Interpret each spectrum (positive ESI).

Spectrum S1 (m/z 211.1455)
98.0640 = 9
106.0689 = 5
113.0767 = 5
120.0822 = 100 (C8H10N+ (C3H9NO2 lost))
121.0899 = 11
134.0914 = 5
135.1066 = 12
152.0679 = 5
153.0705 = 7
167.0698 = 6
168.0825 = 5
169.0878 = 18
170.0979 = 43
196.1097 = 6
Result: Ion formula C11H19N2O2+; adduct and structure open. Confidence 0.97. Eluted at 8.8 min.

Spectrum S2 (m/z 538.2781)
148.0041 = 100
215.1420 = 10
359.2337 = 11
377.2408 = 13
395.2537 = 26
411.2451 = 20
413.2659 = 32 (C24H38NaO4+)
414.2713 = 10
484.2480 = 63
485.2504 = 14
486.2444 = 7
502.2587 = 27
520.2639 = 14
538.2808 = 8
Result: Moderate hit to Taurocholic acid, CC(CCC(O)=NCCS(=O)(=O)O)C1CCC2C3C(O)CC4CC(O)CCC4(C)C3CC(O)C12C; C26H45NO7S as [M+Na]+. The formula is firmer than the structure. Eluted at 7.7 min.

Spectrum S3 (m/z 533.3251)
126.0235 = 15
148.0075 = 12 (C4H6NO3S+)
199.0915 = 14
199.1494 = 12 (C15H19+)
201.1196 = 15
208.0670 = 14
209.1307 = 14 (C8H21N2O2S+)
227.1528 = 15 (C15H19N2+)
229.1546 = 29 (C11H21N2O3+)
319.2445 = 18
337.2524 = 62
411.2451 = 15
462.2644 = 100
463.2681 = 22
Result: [M+NH4]+ of C26H45NO7S: Taurocholic acid, CC(CCC(=O)NCCS(=O)(=O)O)C1CCC2C3C(O)CC4CC(O)CCC4(C)C3CC(O)C12C, or an isomer much like it. Class: Steroids and steroid derivatives. Confidence 0.93. Eluted at 6.8 min.
Possible structures for C26H45NO7S [M+NH4]+ (probability): Taurocholic acid, CC(CCC(=O)NCCS(=O)(=O)O)C1CCC2C3C(O)CC4CC(O)CCC4(C)C3CC(O)C12C: 0.46 | CC(CCC(=O)NCCS(=O)(=O)O)C1CCC2C3(O)CCC4CC(O)CCC4(C)C3CC(O)C12C: 0.22 | CC1CC(O)CC2CC(O)C3C(CC(O)C4(C)C(C(C)CCC(=O)NCCS(=O)(=O)O)CCC34)C12: 0.05 | not listed: 0.27

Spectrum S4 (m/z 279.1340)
103.0573 = 5
107.0501 = 8 (C7H7O+)
110.0734 = 10
112.0884 = 6
116.0729 = 23
119.0512 = 22
120.0798 = 8 (C8H10N+)
127.0867 = 4 (C6H11N2O+)
129.1021 = 4 (C6H13N2O+)
136.0769 = 100 (C8H10NO+)
137.0828 = 12
146.0600 = 10 (C9H8NO+)
157.1100 = 4
175.1210 = 5
Result: Ion C14H19N2O4+, likely [M+H]+ of C14H18N2O4; structure open. Confidence 0.93. Eluted at 3.3 min.

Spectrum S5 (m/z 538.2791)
148.0047 = 100 (C2H7NNaO3S+)
337.2502 = 11
359.2279 = 16
377.2492 = 10
395.2554 = 18
411.2495 = 20
413.2654 = 40 (C24H38NaO4+)
414.2658 = 10
484.2473 = 56
485.2536 = 19
502.2575 = 30
503.2617 = 11
520.2770 = 12
538.2861 = 12 (C26H45NNaO7S+ precursor)
Result: C26H45NO7S, [M+Na]+: Taurocholic acid or an isomer (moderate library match). CC(CCC(O)=NCCS(=O)(=O)O)C1CCC2C3C(O)CC4CC(O)CCC4(C)C3CC(O)C12C. Eluted at 7.2 min.

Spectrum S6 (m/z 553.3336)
183.1494 = 12 (C10H19N2O+)
184.1087 = 7 (C8H14N3O2+)
211.1446 = 14 (C11H19N2O2+)
212.1033 = 34 (C9H14N3O3+)
229.1547 = 100 (C11H21N2O3+)
230.1577 = 13
286.1760 = 8 (C13H24N3O4+)
309.1460 = 12 (C15H21N2O5+)
325.1868 = 16 (C15H25N4O4+)
326.1729 = 7 (C15H24N3O5+)
343.1967 = 10
383.2280 = 16
440.2496 = 14 (C20H34N5O6+)
553.3335 = 18 (C26H45N6O7+ precursor)
Result: Ion C26H45N6O7+, likely [M+H]+ of C26H44N6O7; structure open. Confidence 0.99. Eluted at 4.4 min.

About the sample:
Source: Cutibacterium acnes
MS platform: maXis
Preparation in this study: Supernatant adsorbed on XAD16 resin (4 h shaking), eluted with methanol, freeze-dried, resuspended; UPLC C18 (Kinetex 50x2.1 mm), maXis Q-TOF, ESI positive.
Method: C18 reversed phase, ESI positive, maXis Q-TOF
Setting: anaerobic culture
Medium: BHI liquid medium
Treatment: monoculture
Strain: KPA171202
Material: culture supernatant XAD16 extract
Dataset: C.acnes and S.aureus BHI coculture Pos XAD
